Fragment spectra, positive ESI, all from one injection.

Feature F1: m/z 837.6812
# strong (> 33 %)
837.682 [C47H95N2NaO6P+ (precursor)]
# medium (8–33 %)
654.617 778.610 [C44H86NNaO6P+ (loss of C3H9N)]
# weak (≤ 8 %)
834.977
Assignment: Lipid SM 42:1;O2 (C47H95N2O6P, [M+Na]+); chains and positions are not fixed. Eluted at 8.4 min.

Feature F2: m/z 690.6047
# strong (> 33 %)
655.564 [C43H75O4+ (loss of H2O + NH3)] 673.573 [C43H77O5+ (loss of NH3)] 690.601 [C43H80NO5+ (precursor)]
# medium (8–33 %)
313.273 [C19H37O3+] 339.289 [C21H39O3+] 367.320 [C23H43O3+] 391.321 [C25H43O3+]
# weak (≤ 8 %)
299.273 317.282 [C22H37O+] 341.302 363.289 365.302 389.303 417.339
Assignment: Level 3: DG 40:4 | C43H76O5 | [M+NH4]+. Sum composition; the individual chains are not resolved. Eluted at 8.4 min.

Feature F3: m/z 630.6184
# strong (> 33 %)
264.269 [C18H34N+] 630.618 [C42H80NO2+ (precursor)]
# medium (8–33 %)
252.268 [C17H34N+] 282.279 [C18H36NO+] 612.608 [C42H78NO+ (loss of H2O)]
# weak (≤ 8 %)
600.607 [C41H78NO+ (loss of CH2O)]
Assignment: Ion formula C42H80NO2+; adduct and structure open. Likely class: Sphingolipids. Eluted at 8.5 min.

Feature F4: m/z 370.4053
# strong (> 33 %)
370.404 [C24H52NO+ (precursor)]
# medium (8–33 %)
282.315 [C19H40N+ (loss of C5H12O)] 300.325 [C19H42NO+ (loss of C5H10)]
# weak (≤ 8 %)
58.066 149.023 161.133 268.298 283.323 284.330 [C19H42N+ (loss of C5H10O)] 326.377
Assignment: Ion formula C24H52NO+; adduct and structure open. Eluted at 8.4 min.

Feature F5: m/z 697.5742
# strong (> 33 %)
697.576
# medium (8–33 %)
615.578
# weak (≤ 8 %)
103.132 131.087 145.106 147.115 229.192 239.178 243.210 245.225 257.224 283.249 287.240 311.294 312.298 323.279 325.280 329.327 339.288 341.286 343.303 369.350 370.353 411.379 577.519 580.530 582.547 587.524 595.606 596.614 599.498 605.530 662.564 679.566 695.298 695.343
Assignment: Not annotated. Eluted at 8.2 min.

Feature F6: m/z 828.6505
# strong (> 33 %)
184.072 [C5H15NO4P+] 687.628 [C45H83O4+]
# medium (8–33 %)
768.575
# weak (≤ 8 %)
645.503 769.479 826.028
Assignment: Ion formula C47H91NO8P+; adduct and structure open. Likely class: Glycerophospholipids. Eluted at 8.5 min.

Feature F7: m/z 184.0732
# strong (> 33 %)
124.999 [C2H6O4P+ (loss of C3H9N)] 184.073 [C5H15NO4P+ (precursor)]
# medium (8–33 %)
86.097 [C5H12N+ (loss of H3PO4)] 98.985 [H4O4P+ (loss of C5H11N)]
# weak (≤ 8 %)
56.052 58.068 60.084 71.074 80.975 82.998 101.008 104.105 124.026 143.052 149.024 166.061 [C5H13NO3P+ (loss of H2O)]
Assignment: Ion formula C5H15NO4P+; adduct and structure open. Eluted at 8.3 min.

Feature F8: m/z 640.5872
# strong (> 33 %)
605.550 [C39H73O4+ (loss of H2O + NH3)]
# medium (8–33 %)
339.289 [C21H39O3+] 341.305 [C21H41O3+] 640.587 [C39H78NO5+ (precursor)]
# weak (≤ 8 %)
623.561
Assignment: Lipid: DG 18:0_18:1 (C39H74O5, [M+NH4]+). Eluted at 8.5 min.

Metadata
Source: Homo sapiens
Treatment: oleic acid
Material: cells
Genotype: GCKR wild type overexpression
Strain: Huh7 Lok cell line
Dose: 200 uM
Medium: delipidated serum DMEM
Method: QTOF positive mode
Time: 24 h
Title: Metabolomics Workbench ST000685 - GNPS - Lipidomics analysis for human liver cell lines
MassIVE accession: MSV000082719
